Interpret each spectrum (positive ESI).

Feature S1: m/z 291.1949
m/z 291.1960, i 100, ann C18H27O3+ precursor
m/z 273.1849, i 41, ann C18H25O2+ loss of H2O
m/z 273.1589, i 8
m/z 273.0768, i 12
m/z 245.0796, i 8
m/z 217.1587, i 26, ann C15H21O+ loss of C3H6O2
m/z 166.0861, i 8
m/z 149.0965, i 8, ann C10H13O+
m/z 145.1011, i 11, ann C11H13+
m/z 135.0806, i 43, ann C9H11O+
m/z 131.0858, i 9, ann C10H11+
m/z 109.0647, i 24, ann C7H9O+
m/z 84.0808, i 8
m/z 81.0698, i 7, ann C6H9+
-> Level 4: C18H27O3+. RT 611 s.

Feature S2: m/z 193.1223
m/z 193.1223, i 45, ann C12H17O2+ precursor
m/z 175.1118, i 13, ann C12H15O+ loss of H2O
m/z 151.1117, i 2
m/z 147.1168, i 14, ann C11H15+ loss of CH2O2
m/z 137.0599, i 2
m/z 133.1012, i 100, ann C10H13+ loss of C2H4O2
m/z 131.0856, i 6, ann C10H11+ loss of C2H6O2
m/z 119.0853, i 3
m/z 105.0701, i 6, ann C8H9+ loss of C4H8O2
m/z 91.0542, i 7, ann C7H7+
-> Composition C12H17O2+; not identified further. RT 608 s.

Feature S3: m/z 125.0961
m/z 125.0961, i 100, ann C8H13O+ precursor
m/z 120.0327, i 16
m/z 107.0855, i 16, ann C8H11+ loss of H2O
m/z 102.0219, i 29
m/z 97.1011, i 22, ann C7H13+ loss of CO
m/z 97.0649, i 8, ann C6H9O+ loss of C2H4
m/z 83.0491, i 14, ann C5H7O+ loss of C3H6
m/z 81.0699, i 29, ann C6H9+ loss of C2H4O
m/z 79.0542, i 18, ann C6H7+ loss of C2H6O
m/z 69.0700, i 11, ann C5H9+ loss of C3H4O
m/z 69.0337, i 7, ann C4H5O+ loss of C4H8
m/z 67.0543, i 11, ann C5H7+ loss of C3H6O
m/z 55.0546, i 43, ann C4H7+ loss of C4H6O
m/z 55.0181, i 7, ann C3H3O+ loss of C5H10
-> Composition C8H13O+; not identified further. RT 620 s.

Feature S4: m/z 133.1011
m/z 133.1012, i 100, ann C10H13+ precursor
m/z 131.0860, i 4
m/z 105.0698, i 70, ann C8H9+ loss of C2H4
m/z 91.0542, i 32, ann C7H7+ loss of C3H6
m/z 88.0215, i 6
m/z 87.0998, i 2
m/z 79.0544, i 3, ann C6H7+ loss of C4H6
m/z 72.0445, i 2
m/z 67.0545, i 2
m/z 55.0545, i 3, ann C4H7+ loss of C6H6
-> Composition C10H13+; not identified further. RT 608 s.

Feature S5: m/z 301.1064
m/z 301.1105, i 7, ann C17H17O5+ precursor
m/z 283.0961, i 67, ann C17H15O4+ loss of H2O
m/z 265.0857, i 8, ann C17H13O3+ loss of 2 H2O
m/z 255.0990, i 4
m/z 241.0855, i 100, ann C15H13O3+ loss of C2H4O2
m/z 237.0906, i 3
m/z 223.0750, i 16, ann C15H11O2+ loss of C2H6O3
m/z 195.0812, i 4
m/z 189.0547, i 5, ann C11H9O3+
m/z 161.0595, i 3
m/z 147.0435, i 4, ann C9H7O2+
m/z 123.0441, i 7, ann C7H7O2+
m/z 119.0490, i 3
m/z 107.0491, i 10, ann C7H7O+
-> Composition C17H17O5+; not identified further. RT 616 s.
Chance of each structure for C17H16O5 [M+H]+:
  O=C(O)C=Cc1ccc(O)c(O)c1CCc1ccc(O)cc1: 0.06
  O=C1CC(c2ccc(O)c(O)c2)C(Cc2ccc(O)cc2)O1 (in silico): 0.04
  something else: 0.90

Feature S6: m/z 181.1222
m/z 181.1222, i 68, ann C11H17O2+ precursor
m/z 163.1117, i 100, ann C11H15O+ loss of H2O
m/z 145.1013, i 4, ann C11H13+ loss of 2 H2O
m/z 139.0390, i 2
m/z 135.1164, i 3
m/z 125.0597, i 40, ann C7H9O2+ loss of C4H8
m/z 121.1010, i 11, ann C9H13+ loss of C2H4O2
m/z 119.0858, i 2
m/z 107.0855, i 3
m/z 97.0648, i 4
m/z 95.0491, i 3
m/z 83.0492, i 7, ann C5H7O+ loss of C6H10O
m/z 57.0702, i 12, ann C4H9+
-> Ion C11H17O2+, likely [M+H]+ of C11H16O2; structure open. RT 607 s.
Chance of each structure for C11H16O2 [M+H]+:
  3-methyl-1-(7-oxabicyclo[2.2.1]heptan-2-yl)but-2-en-1-one, CC(C)=CC(=O)C1CC2CCC1O2: 0.10
  2,2-dimethyl-5,6,7,8-tetrahydro-3H-chromen-4-one, CC1(C)CC(=O)C2=C(CCCC2)O1: 0.06
  CC(C)=CC(=O)CC1CCCC1=O (in silico): 0.03
  something else: 0.81

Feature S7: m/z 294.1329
m/z 294.1367, i 20, ann C15H20NO5+ precursor
m/z 276.1236, i 3
m/z 258.0759, i 3
m/z 191.0702, i 82, ann C11H11O3+
m/z 173.0597, i 3
m/z 163.0754, i 5, ann C10H11O2+
m/z 149.0598, i 10, ann C9H9O2+
m/z 147.0439, i 6, ann C9H7O2+
m/z 145.0649, i 5, ann C10H9O+
m/z 130.1464, i 2
m/z 123.0440, i 100, ann C7H7O2+
m/z 104.0705, i 8, ann C4H10NO2+
m/z 90.9850, i 2
m/z 86.0600, i 68, ann C4H8NO+
-> Composition C15H20NO5+; not identified further. RT 606 s.

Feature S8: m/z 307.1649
m/z 289.1547, i 9, ann C16H21N2O3+ loss of H2O
m/z 272.1276, i 3
m/z 261.1018, i 31
m/z 188.0703, i 3
m/z 182.0811, i 39, ann C9H12NO3+
m/z 170.0811, i 7, ann C8H12NO3+
m/z 164.0705, i 100, ann C9H10NO2+
m/z 152.0705, i 16, ann C8H10NO2+
m/z 150.0549, i 3
m/z 138.0913, i 25, ann C8H12NO+
m/z 136.0755, i 4
m/z 126.0912, i 5, ann C7H12NO+
m/z 124.0758, i 2
-> Composition C16H23N2O4+; not identified further. RT 615 s.

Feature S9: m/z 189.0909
m/z 189.0909, i 87, ann C12H13O2+ precursor
m/z 171.0804, i 9, ann C12H11O+ loss of H2O
m/z 161.0960, i 100, ann C11H13O+ loss of CO
m/z 147.0804, i 6, ann C10H11O+ loss of C2H2O
m/z 145.1015, i 6, ann C11H13+ loss of CO2
m/z 143.0856, i 22, ann C11H11+ loss of CH2O2
m/z 133.1012, i 14, ann C10H13+ loss of C2O2
m/z 133.0645, i 5, ann C9H9O+ loss of C3H4O
m/z 129.0697, i 2
m/z 119.0856, i 5, ann C9H11+ loss of C3H2O2
m/z 117.0699, i 8, ann C9H9+ loss of C3H4O2
m/z 105.0697, i 5, ann C8H9+ loss of C4H4O2
m/z 91.0541, i 10, ann C7H7+ loss of C5H6O2
m/z 67.0542, i 3
-> Composition C12H13O2+; not identified further. RT 605 s.
Chance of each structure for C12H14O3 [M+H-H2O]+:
  7-(5-oxocyclopenten-1-yl)hept-5-ynoic acid, O=C(O)CCCC#CCC1=CCCC1=O: 0.07
  9-butylidene-8,10-dioxatricyclo[4.3.1.01,6]dec-4-en-7-one, CCCC=C1OC(=O)C23C=CCCC12O3: 0.03
  something else: 0.90

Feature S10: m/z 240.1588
m/z 240.1591, i 100, ann C13H22NO3+ precursor
m/z 204.1369, i 2
m/z 194.1540, i 4, ann C12H20NO+ loss of CH2O2
m/z 194.1165, i 10, ann C11H16NO2+ loss of C2H6O
m/z 125.0960, i 13, ann C8H13O+
m/z 116.0705, i 93, ann C5H10NO2+
m/z 114.0783, i 2
m/z 97.1011, i 17, ann C7H13+
m/z 92.0789, i 4
m/z 89.9136, i 2
m/z 70.0652, i 23, ann C4H8N+
-> Composition C13H22NO3+; not identified further. Class: Carboxylic acids and derivatives. RT 617 s.

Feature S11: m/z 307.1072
m/z 307.1074, i 100, ann C18H15N2O3+ precursor
m/z 289.1542, i 4
m/z 261.1017, i 16, ann C17H13N2O+ loss of CH2O2
m/z 188.0705, i 1
m/z 182.0811, i 25
m/z 170.0810, i 5
m/z 164.0705, i 62, ann C9H10NO2+
m/z 152.0705, i 11, ann C8H10NO2+
m/z 138.0913, i 20
m/z 136.0755, i 2
m/z 126.0912, i 3
m/z 124.0756, i 1
-> Composition C18H15N2O3+; not identified further. RT 618 s.

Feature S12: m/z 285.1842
m/z 285.1848, i 100, ann C19H25O2+ precursor
m/z 268.0961, i 7
m/z 267.1734, i 12, ann C19H23O+ loss of H2O
m/z 267.1131, i 6
m/z 239.1788, i 28, ann C18H23+ loss of CH2O2
m/z 229.1229, i 11, ann C15H17O2+ loss of C4H8
m/z 197.1322, i 9, ann C15H17+ loss of C4H8O2
m/z 191.1069, i 6, ann C12H15O2+ loss of C7H10
m/z 183.1167, i 7, ann C14H15+
m/z 145.1009, i 5, ann C11H13+
m/z 130.0651, i 13
m/z 107.0856, i 9, ann C8H11+
m/z 93.0700, i 6, ann C7H9+
m/z 81.0698, i 5, ann C6H9+
-> Composition C19H25O2+; not identified further. RT 608 s.

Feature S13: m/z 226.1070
m/z 226.1076, i 38, ann C11H16NO4+ precursor
m/z 208.1328, i 4
m/z 208.0969, i 5, ann C11H14NO3+ loss of H2O
m/z 184.0968, i 19, ann C9H14NO3+ loss of C2H2O
m/z 166.0863, i 100, ann C9H12NO2+ loss of C2H4O2
m/z 126.0551, i 5, ann C6H8NO2+
m/z 122.0600, i 2
m/z 120.0808, i 4
m/z 101.0599, i 2
-> Composition C11H16NO4+; not identified further. RT 620 s.

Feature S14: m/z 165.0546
m/z 165.0546, i 20, ann C9H9O3+ precursor
m/z 147.0807, i 3
m/z 147.0440, i 100, ann C9H7O2+ loss of H2O
m/z 141.9781, i 5
m/z 137.0960, i 7
m/z 137.0789, i 7
m/z 137.0600, i 3
m/z 123.0800, i 3
m/z 123.0442, i 6, ann C7H7O2+ loss of C2H2O
m/z 119.0855, i 17
m/z 119.0491, i 13, ann C8H7O+ loss of CH2O2
m/z 105.0699, i 2
m/z 91.0541, i 8, ann C7H7+ loss of C2H2O3
m/z 69.0335, i 6, ann C4H5O+ loss of C5H4O2
-> Composition C9H9O3+; not identified further. Class: Cinnamic acids and derivatives. RT 610 s.

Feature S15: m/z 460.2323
m/z 460.2369, i 14, ann C25H34NO7+ precursor
m/z 414.2283, i 2
m/z 401.1589, i 23, ann C22H25O7+ loss of C3H9N
m/z 221.0806, i 100, ann C12H13O4+
m/z 137.0596, i 6, ann C8H9O2+
m/z 133.0861, i 5
m/z 89.0597, i 5
-> Tentative composition C25H34NO7+. RT 622 s.
Chance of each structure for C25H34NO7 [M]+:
  COc1cc(CC(CO)Oc2ccc(C=CC(=O)OCC[N+](C)(C)C)cc2OC)ccc1O (in silico): 0.11
  something else: 0.89

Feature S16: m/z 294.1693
m/z 294.1697, i 100, ann C16H24NO4+ precursor
m/z 276.1594, i 6, ann C16H22NO3+ loss of H2O
m/z 193.0860, i 8, ann C11H13O3+
m/z 149.0599, i 5, ann C9H9O2+
m/z 102.0913, i 88, ann C5H12NO+
m/z 92.0799, i 2
m/z 84.0807, i 28, ann C5H10N+
-> Composition C16H24NO4+; not identified further. RT 615 s.

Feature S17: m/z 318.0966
m/z 318.0994, i 10, ann C16H16NO6+ precursor
m/z 300.0927, i 15
m/z 290.1570, i 2
m/z 272.1090, i 3
m/z 242.0893, i 8
m/z 241.0853, i 2
m/z 165.0545, i 13, ann C9H9O3+
m/z 154.0498, i 59, ann C7H8NO3+
m/z 137.0597, i 2
m/z 136.0393, i 100, ann C7H6NO2+
m/z 133.0861, i 5
m/z 123.0439, i 55, ann C7H7O2+
m/z 102.0678, i 3
m/z 89.0596, i 11, ann C4H9O2+
-> Ion C16H16NO6+, likely [M+H]+ of C16H15NO6; structure open. Class: Benzene and substituted derivatives. RT 620 s.

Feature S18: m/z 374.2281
m/z 356.1125, i 4
m/z 324.1886, i 4
m/z 245.1857, i 4
m/z 229.1178, i 21, ann C10H17N2O4+
m/z 211.1071, i 15, ann C10H15N2O3+
m/z 201.1233, i 84, ann C9H17N2O3+
m/z 183.1128, i 43, ann C9H15N2O2+
m/z 146.1176, i 100, ann C7H16NO2+
m/z 144.9508, i 3
m/z 142.1226, i 5, ann C8H16NO+
m/z 138.0904, i 2
m/z 102.0547, i 7, ann C4H8NO2+
m/z 86.0964, i 46, ann C5H12N+
m/z 72.0808, i 14, ann C4H10N+
-> Ion C17H32N3O6+, likely [M+H]+ of C17H31N3O6; structure open. Class: Polypeptides. RT 610 s.

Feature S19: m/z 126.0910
m/z 126.0912, i 30, ann C7H12NO+ precursor
m/z 120.9808, i 7
m/z 109.0744, i 5
m/z 108.0443, i 5
m/z 102.9702, i 12
m/z 98.0963, i 3
m/z 98.0598, i 3
m/z 84.9596, i 56
m/z 84.0443, i 11, ann C4H6NO+ loss of C3H6
m/z 83.0855, i 48, ann C6H11+ loss of HNCO
m/z 81.0700, i 4
m/z 80.0494, i 9, ann C5H6N+ loss of C2H6O
m/z 56.9650, i 5
m/z 55.0545, i 100, ann C4H7+ loss of C3H5NO
-> Ion C7H12NO+, likely [M+H]+ of C7H11NO; structure open. Class: Organonitrogen compounds. RT 614 s.
Chance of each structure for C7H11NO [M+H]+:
  cyclohexyl isocyanate, O=C=NC1CCCCC1: 0.36
  3-isocyanatohex-1-ene, C=CC(CCC)N=C=O: 0.07
  1-isocyanatohex-3-ene, CCC=CCCN=C=O: 0.06
  something else: 0.51

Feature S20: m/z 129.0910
m/z 129.0909, i 11, ann C7H13O2+ precursor
m/z 111.0805, i 12, ann C7H11O+ loss of H2O
m/z 88.9683, i 9
m/z 87.0805, i 6, ann C5H11O+ loss of C2H2O
m/z 85.0283, i 4
m/z 84.0442, i 7
m/z 83.0855, i 100, ann C6H11+ loss of CH2O2
m/z 83.0491, i 10, ann C5H7O+ loss of C2H6O
m/z 69.0700, i 51, ann C5H9+ loss of C2H4O2
m/z 69.0335, i 4
m/z 57.0338, i 5, ann C3H5O+ loss of C4H8O
m/z 55.9347, i 39
m/z 55.0546, i 66, ann C4H7+ loss of C3H6O2
m/z 55.0181, i 5, ann C3H3O+ loss of C4H10O
-> Ion C7H13O2+, likely [M+H]+ of C7H12O2; structure open. Class: Lactones. RT 609 s.

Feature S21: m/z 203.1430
m/z 203.1429, i 70, ann C14H19O+ precursor
m/z 185.1327, i 7, ann C14H17+ loss of H2O
m/z 175.1485, i 2
m/z 159.1168, i 100, ann C12H15+ loss of C2H4O
m/z 157.1009, i 4
m/z 145.1006, i 2
m/z 133.0645, i 3
m/z 119.0855, i 48, ann C9H11+ loss of C5H8O
-> Composition C14H19O+; not identified further. Possibly formed in the source. RT 621 s.

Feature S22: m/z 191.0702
m/z 191.0701, i 32, ann C11H11O3+ precursor
m/z 173.0597, i 23, ann C11H9O2+ loss of H2O
m/z 163.0752, i 31, ann C10H11O2+ loss of CO
m/z 161.0597, i 10, ann C10H9O2+ loss of CH2O
m/z 149.0598, i 4, ann C9H9O2+ loss of C2H2O
m/z 145.0648, i 100, ann C10H9O+ loss of CH2O2
m/z 135.0805, i 8
m/z 133.0647, i 4, ann C9H9O+ loss of C2H2O2
m/z 131.0492, i 5, ann C9H7O+ loss of C2H4O2
m/z 123.0441, i 3, ann C7H7O2+ loss of C4H4O
m/z 121.0284, i 6
m/z 117.0698, i 11, ann C9H9+ loss of C2H2O3
m/z 107.0491, i 36, ann C7H7O+ loss of C4H4O2
m/z 55.0181, i 4, ann C3H3O+
-> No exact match. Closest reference: 4-oxo-5-phenylpentanoic acid, O=C(O)CCC(=O)Cc1ccccc1 ([M+H-H2O]+ 175.0754), shifted by +15.9949 (+O). That gives C11H11O3+. Suggests an extra oxygen (hydroxylated or oxidized form). The scaffold is a hypothesis. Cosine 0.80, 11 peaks. RT 612 s.

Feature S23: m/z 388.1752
m/z 388.1754, i 100, ann C21H26NO6+ precursor
m/z 370.1469, i 2
m/z 352.1416, i 2
m/z 347.1570, i 4
m/z 334.1232, i 1
m/z 268.1179, i 7, ann C13H18NO5+
m/z 250.1071, i 26, ann C13H16NO4+
m/z 236.0914, i 4, ann C12H14NO4+
m/z 224.1287, i 9, ann C12H18NO3+
m/z 212.1281, i 2, ann C11H18NO3+
m/z 126.0914, i 5, ann C7H12NO+
m/z 124.0758, i 2, ann C7H10NO+
m/z 121.0649, i 7, ann C8H9O+
m/z 86.0961, i 2, ann C5H12N+
-> Composition C21H26NO6+; not identified further. RT 613 s.

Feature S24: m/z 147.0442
m/z 147.0440, i 100, ann C9H7O2+ precursor
m/z 142.0254, i 2
m/z 128.9507, i 3
m/z 124.0149, i 17
m/z 123.9642, i 10
m/z 119.0857, i 5
m/z 119.0491, i 76, ann C8H7O+ loss of CO
m/z 105.0698, i 4
m/z 91.0542, i 25, ann C7H7+ loss of C2O2
m/z 69.0335, i 2
m/z 65.0387, i 2
-> Composition C9H7O2+; not identified further. RT 610 s.

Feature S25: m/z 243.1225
m/z 243.1193, i 2
m/z 169.0646, i 5
m/z 165.0909, i 3
m/z 149.0598, i 83, ann C9H9O2+ loss of C3H10O3
m/z 133.0649, i 100, ann C9H9O+
m/z 123.0440, i 13, ann C7H7O2+
m/z 107.0488, i 13, ann C7H7O+
m/z 105.9454, i 2
m/z 67.0646, i 2
-> Ion C12H19O5+, likely [M+H]+ of C12H18O5; structure open. RT 606 s.
Chance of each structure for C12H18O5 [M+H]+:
  OCC(O)COCC(O)COc1ccccc1 (in silico): 0.12
  something else: 0.88

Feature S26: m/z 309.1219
m/z 291.1953, i 15
m/z 273.1851, i 5
m/z 273.0749, i 6
m/z 236.1069, i 100, ann C16H14NO+ loss of C2H3NO2
m/z 235.0980, i 15
m/z 234.0918, i 5, ann C16H12NO+ loss of C2H5NO2
m/z 231.0650, i 5
m/z 222.0914, i 21, ann C15H12NO+ loss of C3H5NO2
m/z 159.0919, i 11, ann C10H11N2+
m/z 122.0598, i 5, ann C7H8NO+
m/z 109.0648, i 17
m/z 107.0858, i 5
m/z 107.0491, i 9, ann C7H7O+
m/z 81.0699, i 14
-> Level 3: C18H16N2O3 | [M+H]+ | 1-(4-hydroxyphenyl)-2,3,4,9-tetrahydro-1H-beta-carboline-3-carboxylic acid or isomer | O=C(O)C1Cc2c([nH]c3ccccc23)C(c2ccc(O)cc2)N1. (Alkaloids and derivatives / Harmala alkaloids). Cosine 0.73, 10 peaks. RT 610 s.

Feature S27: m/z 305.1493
m/z 305.1538, i 5
m/z 287.1386, i 12, ann C16H19N2O3+ loss of H2O
m/z 182.0811, i 29, ann C9H12NO3+
m/z 164.0706, i 100, ann C9H10NO2+
m/z 152.0705, i 9, ann C8H10NO2+
m/z 136.0757, i 15, ann C8H10NO+
m/z 124.0757, i 2
-> Composition C16H21N2O4+; not identified further. Class: Pyridines and derivatives. RT 609 s.

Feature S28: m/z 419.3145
m/z 296.1953, i 20
m/z 288.1336, i 27
m/z 261.1111, i 8
m/z 260.1394, i 35
m/z 187.0866, i 7
m/z 159.0919, i 17
m/z 149.0234, i 69, ann C8H5O3+
m/z 132.0810, i 11
m/z 130.0647, i 11
m/z 129.0662, i 11
m/z 86.0968, i 8
m/z 85.1011, i 54, ann C6H13+
m/z 71.0856, i 100, ann C5H11+
m/z 57.0702, i 36, ann C4H9+
-> Ion C26H43O4+, likely [M+H]+ of C26H42O4; structure open. Class: Benzene and substituted derivatives. RT 621 s.
Chance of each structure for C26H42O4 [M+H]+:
  Maxacalcitol, C=C1C(=CC=C2CCCC3(C)C2CCC3C(C)OCCC(C)(C)O)CC(O)CC1O: 0.39
  Diisononyl phthalate, CC(C)CCCCCCOC(=O)c1ccccc1C(=O)OCCCCCCC(C)C: 0.09
  Octyl decyl phthalate, CCCCCCCCCCOC(=O)c1ccccc1C(=O)OCCCCCCCC: 0.08
  Dinonyl phthalate, CCCCCCCCCOC(=O)c1ccccc1C(=O)OCCCCCCCCC: 0.04
  bis(4,5-dimethylheptyl) benzene-1,2-dicarboxylate, CCC(C)C(C)CCCOC(=O)c1ccccc1C(=O)OCCCC(C)C(C)CC: 0.03
  something else: 0.37

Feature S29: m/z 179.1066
m/z 179.1066, i 38, ann C11H15O2+ precursor
m/z 161.0961, i 18, ann C11H13O+ loss of H2O
m/z 137.0961, i 13, ann C9H13O+ loss of C2H2O
m/z 133.1012, i 27, ann C10H13+ loss of CH2O2
m/z 119.0855, i 100, ann C9H11+ loss of C2H4O2
m/z 117.0699, i 5, ann C9H9+ loss of C2H6O2
m/z 105.0698, i 3
m/z 91.0542, i 11, ann C7H7+ loss of C4H8O2
-> Composition C11H15O2+; not identified further. RT 604 s.

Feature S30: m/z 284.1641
m/z 284.1644, i 46, ann C18H22NO2+ precursor
m/z 164.1066, i 2, ann C10H14NO+
m/z 164.0707, i 9, ann C9H10NO2+
m/z 147.0803, i 12, ann C10H11O+
m/z 138.0913, i 32, ann C8H12NO+
m/z 136.0759, i 6, ann C8H10NO+
m/z 121.1011, i 19, ann C9H13+
m/z 121.0647, i 100, ann C8H9O+
m/z 119.0855, i 19, ann C9H11+
m/z 105.0699, i 12, ann C8H9+
m/z 93.0699, i 8, ann C7H9+
m/z 91.0542, i 5, ann C7H7+
m/z 79.0542, i 3, ann C6H7+
-> C18H21NO2, [M+H]+: FA 10:4 amide of tyramine or an isomer (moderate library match). (N-acyl amide). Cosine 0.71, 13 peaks. RT 619 s.

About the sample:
Sample origin: Homo sapiens
Preparation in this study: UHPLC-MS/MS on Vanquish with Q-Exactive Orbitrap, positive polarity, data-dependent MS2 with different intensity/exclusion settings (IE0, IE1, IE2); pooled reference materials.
Run details: material: stool; method: LC-MS/MS positive, data-dependent MS2 setting IE1; treatment: omnivore diet; extract: lyophilized
Title: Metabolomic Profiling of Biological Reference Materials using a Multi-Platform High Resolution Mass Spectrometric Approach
